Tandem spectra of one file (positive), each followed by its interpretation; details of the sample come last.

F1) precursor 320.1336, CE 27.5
69.0343 ... 18 "C4H5O+", 69.0706 ... 100 "C5H9+", 70.0659 ... 23 "C4H8N+", 81.0342 ... 10 "C5H5O+", 85.0290 ... 48 "C4H5O2+", 97.0288 ... 17 "C5H5O2+",
98.9758 ... 16, 109.0287 ... 62 "C6H5O2+", 112.0760 ... 27 "C6H10NO+", 116.9861 ... 14, 127.0390 ... 16 "C6H7O3+", 140.0705 ... 53 "C7H10NO2+",
141.0546 ... 58 "C7H9O3+", 145.0495 ... 10 "C6H9O4+", 153.0183 ... 20 "C7H5O4+", 158.0812 ... 84 "C7H12NO3+", 237.0281 ... 12, 279.0735 ... 9
C13H22NO8+; most likely C13H21NO8 as [M+H]+. No structure assigned. Confidence 0.93.

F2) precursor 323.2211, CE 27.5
57.0343 ... 25 "C3H5O+", 67.0549 ... 25 "C5H7+", 79.0548 ... 8 "C6H7+", 81.0704 ... 19 "C6H9+", 85.0653 ... 30 "C5H9O+", 91.0546 ... 8 "C7H7+",
93.0703 ... 11 "C7H9+", 95.0495 ... 36 "C6H7O+", 95.0859 ... 12 "C7H11+", 107.0858 ... 8 "C8H11+", 109.0650 ... 29 "C7H9O+", 109.1014 ... 9 "C8H13+",
113.0599 ... 100 "C6H9O2+", 127.0390 ... 13 "C6H7O3+", 135.0804 ... 21 "C9H11O+", 273.1851 ... 14 "C18H25O2+ (loss of CH6O2)", 291.1949 ... 41 "C18H27O3+ (loss of CH4O)", 305.2116 ... 10 "C19H29O3+ (loss of H2O)"
Composition C19H31O4+; not identified further. Confidence 0.98.

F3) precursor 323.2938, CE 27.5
55.0550 ... 46 "C4H7+", 57.0707 ... 74 "C4H9+", 69.0706 ... 100 "C5H9+", 71.0862 ... 59 "C5H11+", 81.0705 ... 57 "C6H9+", 83.0861 ... 67 "C6H11+",
85.1017 ... 37 "C6H13+", 93.0704 ... 28 "C7H9+", 95.0859 ... 69 "C7H11+", 97.1016 ... 46 "C7H13+", 107.0857 ... 33 "C8H11+", 109.1013 ... 47 "C8H13+",
111.1170 ... 29 "C8H15+", 119.0856 ... 28 "C9H11+", 123.1170 ... 25 "C9H15+", 133.1010 ... 34 "C10H13+", 147.1169 ... 28 "C11H15+", 161.1325 ... 27 "C12H17+"
Composition C21H39O2+; not identified further. Likely class: Fatty Acyls. Confidence 1.00.

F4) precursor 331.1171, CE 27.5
98.9845 ... 22, 111.0442 ... 22 "C6H7O2+", 137.0596 ... 44 "C8H9O2+", 151.0752 ... 49 "C9H11O2+", 197.0593 ... 26 "C13H9O2+", 211.0751 ... 22 "C14H11O2+",
225.0544 ... 26 "C14H9O3+", 225.0901 ... 23, 227.0703 ... 26 "C14H11O3+", 253.0854 ... 43 "C16H13O3+ (loss of C2H6O3)", 255.0650 ... 30 "C15H11O4+ (loss of C3H8O2)", 281.0808 ... 24 "C17H13O4+ (loss of CH6O2)",
285.0757 ... 90 "C16H13O5+ (loss of C2H6O)", 285.1116 ... 32 "C17H17O4+ (loss of CH2O2)", 287.1271 ... 24 "C17H19O4+ (loss of CO2)", 299.0910 ... 41 "C17H15O5+ (loss of CH4O)", 313.1075 ... 67 "C18H17O5+ (loss of H2O)", 331.1171 ... 100 "C18H19O6+ (precursor)"
Composition C18H19O6+; not identified further. Confidence 0.99.

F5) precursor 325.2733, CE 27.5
67.0550 ... 30 "C5H7+", 69.0706 ... 51, 81.0705 ... 85 "C6H9+", 83.0861 ... 21 "C6H11+", 93.0703 ... 47 "C7H9+", 95.0860 ... 100 "C7H11+",
105.0702 ... 28 "C8H9+", 107.0858 ... 37 "C8H11+", 109.1014 ... 57 "C8H13+", 121.1013 ... 30 "C9H13+", 123.1169 ... 36 "C9H15+", 133.1012 ... 24 "C10H13+",
135.1169 ... 25 "C10H15+", 147.1168 ... 22 "C11H15+", 181.0858 ... 27, 271.2419 ... 31, 289.2517 ... 21, 307.2627 ... 26 "C20H35O2+ (loss of H2O)"
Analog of FA 20:2; mass difference +15.9949, +O. Ion C20H37O3+, neutral C20H36O3. Probably an extra oxygen (hydroxylated or oxidized form); the site is not known. Treat the relationship as a lead only.

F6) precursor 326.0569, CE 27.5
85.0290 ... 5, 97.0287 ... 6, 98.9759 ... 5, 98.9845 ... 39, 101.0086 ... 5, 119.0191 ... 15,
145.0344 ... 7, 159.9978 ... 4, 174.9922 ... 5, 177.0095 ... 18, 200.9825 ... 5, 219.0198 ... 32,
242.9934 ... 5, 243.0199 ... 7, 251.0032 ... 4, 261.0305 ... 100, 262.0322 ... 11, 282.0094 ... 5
Unassigned.

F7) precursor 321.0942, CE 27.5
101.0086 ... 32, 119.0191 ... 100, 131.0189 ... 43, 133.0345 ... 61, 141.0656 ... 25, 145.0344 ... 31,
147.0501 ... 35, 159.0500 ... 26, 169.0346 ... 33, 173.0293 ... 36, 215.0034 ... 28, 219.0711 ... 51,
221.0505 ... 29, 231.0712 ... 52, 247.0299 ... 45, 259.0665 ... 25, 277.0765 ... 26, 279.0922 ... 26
No annotation.

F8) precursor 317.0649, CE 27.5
92.0261 ... 2 "C6H4O+•", 93.0339 ... 2 "C6H5O+", 121.0285 ... 2 "C7H5O2+", 139.0388 ... 1 "C7H7O3+", 153.0180 ... 13 "C7H5O4+", 201.0544 ... 1 "C12H9O3+",
203.0336 ... 1 "C11H7O4+", 217.0493 ... 2 "C12H9O4+", 228.0413 ... 3 "C13H8O4+•", 229.0492 ... 6 "C13H9O4+ (loss of C3H4O3)", 245.0442 ... 3 "C13H9O5+ (loss of C3H4O2)", 246.0520 ... 3 "C13H10O5+•",
257.0441 ... 4 "C14H9O5+ (loss of C2H4O2)", 273.0390 ... 3 "C14H9O6+ (loss of C2H4O)", 274.0467 ... 6 "C14H10O6+•", 285.0389 ... 7 "C15H9O6+ (loss of CH4O)", 302.0416 ... 21 "C15H10O7+•", 317.0650 ... 100 "C16H13O7+ (precursor)"
Composition C16H13O7+; not identified further. Likely class: Flavonoids. Confidence 1.00.

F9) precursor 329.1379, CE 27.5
98.9845 ... 45, 151.0752 ... 7 "C9H11O2+", 165.0547 ... 22 "C9H9O3+", 199.0750 ... 7 "C13H11O2+", 223.0757 ... 5 "C15H11O2+", 225.0909 ... 6 "C15H13O2+",
237.0909 ... 10 "C16H13O2+ (loss of C3H8O3)", 239.0701 ... 17 "C15H11O3+ (loss of C4H10O2)", 251.1062 ... 6 "C17H15O2+ (loss of C2H6O3)", 252.1143 ... 15 "C17H16O2+•", 267.0646 ... 8 "C16H11O4+ (loss of C3H10O)", 268.0725 ... 8,
270.0883 ... 16 "C16H14O4+•", 283.0962 ... 100 "C17H15O4+ (loss of C2H6O)", 283.1324 ... 62 "C18H19O3+ (loss of CH2O2)", 301.1425 ... 7, 311.1274 ... 61 "C19H19O4+ (loss of H2O)", 329.1378 ... 70 "C19H21O5+ (precursor)"
Composition C19H21O5+; not identified further. Confidence 1.00.

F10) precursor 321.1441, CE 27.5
57.0343 ... 63 "C3H5O+", 69.0341 ... 9 "C4H5O+", 81.0340 ... 9 "C5H5O+", 85.0289 ... 8 "C4H5O2+", 99.0444 ... 15 "C5H7O2+", 117.0547 ... 15 "C5H9O3+",
127.0391 ... 8 "C6H7O3+", 131.0703 ... 100 "C6H11O3+", 141.0546 ... 8 "C7H9O3+", 173.0709 ... 26 "C10H9N2O+", 189.1021 ... 11 "C11H13N2O+", 244.1205 ... 16 "C14H16N2O2+•",
257.1287 ... 11 "C15H17N2O2+ (loss of CH2O2 + H2O)", 267.1126 ... 12 "C16H15N2O2+ (loss of 3 H2O)", 285.1234 ... 20 "C16H17N2O3+ (loss of 2 H2O)", 290.1257 ... 9, 303.1341 ... 28 "C16H19N2O4+ (loss of H2O)", 321.1443 ... 59 "C16H21N2O5+ (precursor)"
Composition C16H21N2O5+; not identified further. Confidence 0.95.

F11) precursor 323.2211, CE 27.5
55.0550 ... 17 "C4H7+", 67.0549 ... 13 "C5H7+", 69.0706 ... 14 "C5H9+", 79.0548 ... 11 "C6H7+", 81.0704 ... 12 "C6H9+", 83.0860 ... 8 "C6H11+",
91.0547 ... 7 "C7H7+", 93.0702 ... 10 "C7H9+", 95.0859 ... 7 "C7H11+", 97.1015 ... 15 "C7H13+", 105.0701 ... 7 "C8H9+", 107.0859 ... 9 "C8H11+",
119.0856 ... 7 "C9H11+", 125.0961 ... 12 "C8H13O+", 223.1326 ... 10 "C13H19O3+", 273.1848 ... 7 "C18H25O2+ (loss of CH6O2)", 291.1949 ... 100 "C18H27O3+ (loss of CH4O)", 305.2103 ... 18
Composition C19H31O4+; not identified further. Confidence 1.00.

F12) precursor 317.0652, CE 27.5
92.0261 ... 2 "C6H4O+•", 93.0340 ... 2 "C6H5O+", 121.0285 ... 2 "C7H5O2+", 139.0392 ... 1 "C7H7O3+", 151.0390 ... 1 "C8H7O3+", 153.0181 ... 14 "C7H5O4+",
201.0546 ... 1 "C12H9O3+", 217.0493 ... 2 "C12H9O4+", 228.0415 ... 3 "C13H8O4+•", 229.0492 ... 6 "C13H9O4+ (loss of C3H4O3)", 245.0442 ... 3 "C13H9O5+ (loss of C3H4O2)", 246.0521 ... 3 "C13H10O5+•",
257.0439 ... 4 "C14H9O5+ (loss of C2H4O2)", 273.0390 ... 3 "C14H9O6+ (loss of C2H4O)", 274.0468 ... 6 "C14H10O6+•", 285.0388 ... 7 "C15H9O6+ (loss of CH4O)", 302.0417 ... 19 "C15H10O7+•", 317.0651 ... 100 "C16H13O7+ (precursor)"
Composition C16H13O7+; not identified further. Confidence 1.00.

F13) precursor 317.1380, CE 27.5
91.0547 ... 23 "C7H7+", 119.0493 ... 14 "C8H7O+", 121.0649 ... 13 "C8H9O+", 123.0443 ... 12 "C7H7O2+", 129.0699 ... 18 "C10H9+", 137.0596 ... 100 "C8H9O2+",
145.0859 ... 17 "C7H13O3+", 147.0440 ... 26 "C9H7O2+", 149.0597 ... 25 "C9H9O2+", 151.0753 ... 57 "C9H11O2+", 157.0647 ... 12 "C11H9O+", 165.0698 ... 14 "C13H9+",
175.0752 ... 41 "C11H11O2+", 253.0856 ... 12 "C16H13O3+ (loss of C2H8O2)", 271.0960 ... 30 "C16H15O4+ (loss of C2H6O)", 273.1116 ... 19 "C16H17O4+ (loss of C2H4O)", 299.1284 ... 20 "C18H19O4+ (loss of H2O)", 317.1421 ... 15 "C18H21O5+ (precursor)"
C18H21O5+; most likely C18H20O5 as [M+H]+. No structure assigned. Confidence 0.94.

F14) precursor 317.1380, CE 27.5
91.0547 ... 22 "C7H7+", 119.0492 ... 12 "C8H7O+", 121.0649 ... 11 "C8H9O+", 123.0442 ... 12 "C7H7O2+", 129.0699 ... 16 "C10H9+", 137.0596 ... 100 "C8H9O2+",
147.0439 ... 16 "C9H7O2+", 149.0596 ... 25 "C9H9O2+", 151.0753 ... 57 "C9H11O2+", 165.0698 ... 13 "C13H9+", 175.0753 ... 38 "C11H11O2+", 211.0751 ... 9 "C14H11O2+",
221.0597 ... 10 "C15H9O2+ (loss of C3H12O3)", 253.0855 ... 11 "C16H13O3+ (loss of C2H8O2)", 271.0961 ... 30 "C16H15O4+ (loss of C2H6O)", 273.1119 ... 20 "C16H17O4+ (loss of C2H4O)", 299.1277 ... 25 "C18H19O4+ (loss of H2O)", 317.1387 ... 15 "C18H21O5+ (precursor)"
C18H21O5+; most likely C18H20O5 as [M+H]+. No structure assigned. Confidence 0.94.

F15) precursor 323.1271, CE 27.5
135.0439 ... 6 "C8H7O2+", 151.0751 ... 3, 203.0848 ... 3, 219.0801 ... 8 "C16H11O+", 221.0958 ... 8 "C16H13O+", 233.0961 ... 6 "C17H13O+ (loss of C3H6O3)",
237.0908 ... 10 "C16H13O2+ (loss of C4H6O2)", 248.0828 ... 4, 249.0908 ... 20 "C17H13O2+ (loss of C3H6O2)", 251.1063 ... 4 "C17H15O2+ (loss of C3H4O2)", 263.1068 ... 5 "C18H15O2+ (loss of C2H4O2)", 264.1141 ... 20 "C18H16O2+•",
265.0862 ... 7 "C17H13O3+ (loss of C3H6O)", 280.1085 ... 7, 292.1094 ... 7, 295.1324 ... 100 "C19H19O3+ (loss of CO)", 296.1360 ... 5, 323.1273 ... 68 "C20H19O4+ (precursor)"
Composition C20H19O4+; not identified further. Confidence 1.00.

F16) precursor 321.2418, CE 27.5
69.0706 ... 17 "C5H9+", 71.0499 ... 15 "C4H7O+", 81.0705 ... 43 "C6H9+", 93.0703 ... 24 "C7H9+", 95.0859 ... 30 "C7H11+", 105.0701 ... 17 "C8H9+",
107.0857 ... 30 "C8H11+", 109.1013 ... 25 "C8H13+", 119.0856 ... 21 "C9H11+", 121.1013 ... 26 "C9H13+", 123.1169 ... 24 "C9H15+", 135.1167 ... 36 "C10H15+",
141.1271 ... 17 "C9H17O+", 145.1012 ... 17 "C11H13+", 175.1116 ... 34 "C12H15O+", 285.2206 ... 28 "C20H29O+ (loss of 2 H2O)", 303.2313 ... 100 "C20H31O2+ (loss of H2O)", 321.2418 ... 28 "C20H33O3+ (precursor)"
C20H33O3+; most likely C20H32O3 as [M+H]+. No structure assigned. Confidence 0.82.

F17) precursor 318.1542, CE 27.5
69.0342 ... 4 "C4H5O+", 85.0289 ... 6 "C4H5O2+", 96.0449 ... 3, 97.0287 ... 2 "C5H5O2+", 110.0603 ... 5, 110.0967 ... 3,
126.0913 ... 7, 138.0912 ... 19 "C8H12NO+", 156.1017 ... 100 "C8H14NO2+", 157.1053 ... 3, 318.1536 ... 4 "C14H24NO7+ (precursor)"
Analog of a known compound (COc1ccc(NCC(O)C(O)C(OC2OC(CO)C(O)C(O)C2O)C(O)CO)cc1); mass difference -132.0423, -C5H8O4. That gives C14H23NO7 ([M+H]+). The link is tentative. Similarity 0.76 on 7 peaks.

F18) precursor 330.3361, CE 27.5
57.0707 ... 5 "C4H9+", 58.0658 ... 1, 70.0658 ... 10, 71.0863 ... 3 "C5H11+", 85.1017 ... 1 "C6H13+", 88.0762 ... 13,
98.9845 ... 3, 102.0918 ... 4, 106.0865 ... 8, 286.3098 ... 1 "C18H40NO+ (loss of C2H4O)", 312.3253 ... 6, 330.3361 ... 100 "C20H44NO2+ (precursor)"
Composition C20H44NO2+; not identified further. Confidence 1.00.

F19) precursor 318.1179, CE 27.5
61.0290 ... 3, 69.0341 ... 5 "C4H5O+", 81.0341 ... 3, 85.0289 ... 20 "C4H5O2+", 95.0496 ... 25 "C6H7O+", 95.0859 ... 3,
96.0811 ... 2, 97.0289 ... 6 "C5H5O2+", 109.0287 ... 3, 121.0286 ... 16 "C7H5O2+", 127.0389 ... 4 "C6H7O3+", 138.0549 ... 16,
138.0911 ... 10, 139.0389 ... 100 "C7H7O3+", 145.0498 ... 4, 156.0655 ... 12 "C7H10NO3+", 156.1018 ... 34 "C8H14NO2+", 157.0495 ... 4
Composition C13H20NO8+; not identified further. Confidence 1.00.

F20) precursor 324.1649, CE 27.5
67.0549 ... 2, 69.0341 ... 3, 79.0549 ... 3, 81.0704 ... 19 "C6H9+", 85.0290 ... 11 "C4H5O2+", 85.0653 ... 100 "C5H9O+",
97.0290 ... 2, 109.0650 ... 6 "C7H9O+", 127.0388 ... 3, 127.0754 ... 34 "C7H11O2+", 145.0858 ... 42 "C7H13O3+", 162.0548 ... 35 "C9H8NO2+",
163.0390 ... 5 "C9H7O3+", 173.0299 ... 3, 174.0377 ... 4, 219.0349 ... 3, 308.0580 ... 7
Composition C13H26NO8+; not identified further. Confidence 1.00.

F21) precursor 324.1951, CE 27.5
79.0548 ... 14 "C6H7+", 93.0700 ... 1, 95.0494 ... 1, 103.0545 ... 29 "C8H7+", 105.0700 ... 3 "C8H9+", 107.0494 ... 18 "C7H7O+",
118.0652 ... 3 "C8H8N+", 121.0650 ... 1, 131.0491 ... 10 "C9H7O+", 132.0806 ... 1, 146.0963 ... 1, 176.1432 ... 41 "C12H18N+",
177.1466 ... 1, 324.1952 ... 100 "C21H26NO2+ (precursor)"
Composition C21H26NO2+; not identified further. Confidence 0.99.

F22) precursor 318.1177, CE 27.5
56.9656 ... 5, 61.0292 ... 4, 69.0342 ... 8 "C4H5O+", 81.0341 ... 3, 85.0290 ... 15 "C4H5O2+", 97.0288 ... 7 "C5H5O2+",
98.9756 ... 4, 110.0603 ... 7 "C6H8NO+", 116.9862 ... 4, 119.0191 ... 7, 127.0390 ... 5 "C6H7O3+", 138.0549 ... 100 "C7H8NO2+",
145.0347 ... 3, 153.0180 ... 3, 156.0654 ... 59 "C7H10NO3+", 161.0293 ... 4, 221.0508 ... 3, 318.1138 ... 4
C13H20NO8+; most likely C13H19NO8 as [M+H]+. No structure assigned. Likely class: Organooxygen compounds. Confidence 0.95.
Chance of each structure for C13H19NO8 [M+H]+: CC1=CC(=O)N(CCOC2OC(CO)C(O)C(O)C2O)C1=O (in silico), p=0.15 | other, p=0.85

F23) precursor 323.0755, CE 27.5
69.0342 ... 8 "C4H5O+", 79.0548 ... 8 "C6H7+", 97.0289 ... 13 "C5H5O2+", 107.0493 ... 8 "C7H7O+", 111.0444 ... 9 "C6H7O2+", 123.0441 ... 9 "C7H7O2+",
135.0437 ... 10 "C8H7O2+", 139.0388 ... 100 "C7H7O3+", 151.0389 ... 14 "C8H7O3+", 155.0337 ... 36 "C7H7O4+", 160.0759 ... 8, 161.0795 ... 9,
163.0389 ... 22 "C9H7O3+", 179.0340 ... 8 "C9H7O4+", 181.0493 ... 20 "C9H9O4+", 269.0443 ... 20 "C15H9O5+ (loss of 3 H2O)", 287.0544 ... 19 "C15H11O6+ (loss of 2 H2O)", 305.0646 ... 11
C15H15O8+; most likely C15H14O8 as [M+H]+. No structure assigned. Confidence 0.97.
Chance of each structure for C15H14O8 [M+H]+: O=C1C=C(C2Oc3cc(O)cc(O)c3CC2O)CC(C(=O)O)O1, p=0.06 | 2-(3,4-dihydroxyphenyl)-4H-chromene-2,3,3,5,7-pentol, Oc1cc(O)c2c(c1)OC(O)(c1ccc(O)c(O)c1)C(O)(O)C2, p=0.04 | Leucodelphinidin, Oc1cc(O)c2c(c1)OC(c1cc(O)c(O)c(O)c1)C(O)C2O, p=0.03 | other, p=0.87

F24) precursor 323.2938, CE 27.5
55.0550 ... 42 "C4H7+", 57.0706 ... 68 "C4H9+", 67.0549 ... 23 "C5H7+", 69.0706 ... 100 "C5H9+", 71.0862 ... 57 "C5H11+", 81.0705 ... 53 "C6H9+",
83.0861 ... 67 "C6H11+", 85.1017 ... 33 "C6H13+", 95.0860 ... 63 "C7H11+", 97.1016 ... 46 "C7H13+", 107.0857 ... 26 "C8H11+", 109.1014 ... 47 "C8H13+",
111.1171 ... 33 "C8H15+", 119.0855 ... 24 "C9H11+", 123.1169 ... 23 "C9H15+", 133.1010 ... 28 "C10H13+", 147.1166 ... 24 "C11H15+", 179.1425 ... 22 "C12H19O+"
Composition C21H39O2+; not identified further. Confidence 1.00.

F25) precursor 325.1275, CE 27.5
69.0342 ... 44 "C4H5O+", 85.0290 ... 46 "C4H5O2+", 131.0491 ... 65 "C9H7O+", 137.0595 ... 74 "C8H9O2+", 147.0436 ... 41 "C9H7O2+", 151.0751 ... 38 "C9H11O2+",
163.0752 ... 100 "C10H11O2+", 175.0752 ... 63 "C11H11O2+", 177.0546 ... 49 "C10H9O3+", 179.0702 ... 47 "C10H11O3+", 187.0751 ... 28 "C12H11O2+", 191.0700 ... 77 "C11H11O3+",
199.0757 ... 30 "C13H11O2+", 201.0912 ... 31 "C13H13O2+", 217.0854 ... 69 "C13H13O3+", 229.0855 ... 53 "C14H13O3+ (loss of C2H8O4)", 259.0959 ... 54 "C15H15O4+ (loss of CH6O3)", 307.1173 ... 56 "C16H19O6+ (loss of H2O)"
Composition C16H21O7+; not identified further. Confidence 1.00.

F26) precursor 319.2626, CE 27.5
55.0550 ... 17 "C4H7+", 67.0549 ... 26 "C5H7+", 69.0706 ... 32 "C5H9+", 79.0547 ... 15 "C6H7+", 81.0704 ... 100 "C6H9+", 85.0653 ... 18 "C5H9O+",
93.0703 ... 36 "C7H9+", 95.0859 ... 79 "C7H11+", 105.0701 ... 16 "C8H9+", 107.0857 ... 47 "C8H11+", 109.1013 ... 48 "C8H13+", 121.1012 ... 31 "C9H13+",
123.1169 ... 36 "C9H15+", 135.1167 ... 33 "C10H15+", 137.1324 ... 45 "C10H17+", 147.1166 ... 14 "C11H15+", 149.1323 ... 24 "C11H17+", 319.2625 ... 92 "C21H35O2+ (precursor)"
Composition C21H35O2+; not identified further. Confidence 1.00.

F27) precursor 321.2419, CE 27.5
69.0706 ... 17 "C5H9+", 71.0498 ... 14 "C4H7O+", 81.0705 ... 34 "C6H9+", 93.0703 ... 20 "C7H9+", 95.0859 ... 27 "C7H11+", 105.0702 ... 16 "C8H9+",
107.0858 ... 26 "C8H11+", 109.1014 ... 21 "C8H13+", 119.0856 ... 20 "C9H11+", 121.1013 ... 25 "C9H13+", 123.1169 ... 18 "C9H15+", 133.1010 ... 16 "C10H13+",
135.1168 ... 33 "C10H15+", 145.1011 ... 15 "C11H13+", 175.1115 ... 30 "C12H15O+", 285.2211 ... 27 "C20H29O+ (loss of 2 H2O)", 303.2315 ... 100 "C20H31O2+ (loss of H2O)", 321.2417 ... 29 "C20H33O3+ (precursor)"
C20H33O3+; most likely C20H32O3 as [M+H]+. No structure assigned. Confidence 0.81.

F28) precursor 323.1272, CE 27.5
135.0440 ... 5 "C8H7O2+", 151.0752 ... 5 "C9H11O2+", 219.0800 ... 8 "C16H11O+", 220.0877 ... 3, 221.0959 ... 7 "C16H13O+", 233.0961 ... 7 "C17H13O+ (loss of C3H6O3)",
237.0905 ... 11 "C16H13O2+ (loss of C4H6O2)", 248.0830 ... 4, 249.0908 ... 21 "C17H13O2+ (loss of C3H6O2)", 251.1061 ... 5 "C17H15O2+ (loss of C3H4O2)", 263.1061 ... 5 "C18H15O2+ (loss of C2H4O2)", 264.1141 ... 20 "C18H16O2+•",
265.0858 ... 8 "C17H13O3+ (loss of C3H6O)", 280.1082 ... 7, 292.1086 ... 6, 295.1324 ... 100 "C19H19O3+ (loss of CO)", 296.1356 ... 6, 323.1272 ... 68 "C20H19O4+ (precursor)"
Composition C20H19O4+; not identified further. Confidence 1.00.

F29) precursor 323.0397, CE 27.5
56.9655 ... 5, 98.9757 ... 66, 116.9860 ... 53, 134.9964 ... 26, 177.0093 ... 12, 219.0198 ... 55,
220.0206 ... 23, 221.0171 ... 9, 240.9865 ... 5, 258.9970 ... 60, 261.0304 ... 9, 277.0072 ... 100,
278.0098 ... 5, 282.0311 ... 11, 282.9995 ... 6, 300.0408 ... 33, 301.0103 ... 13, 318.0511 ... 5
Unassigned.

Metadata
Organism listed for the study: Quercus aliena var. acutiserrata
Mass spectrometer: Q Exactive
Data set: Reference metabolome of Quercus aliena var. acutiserrata, several tissues, redundant spectra removed
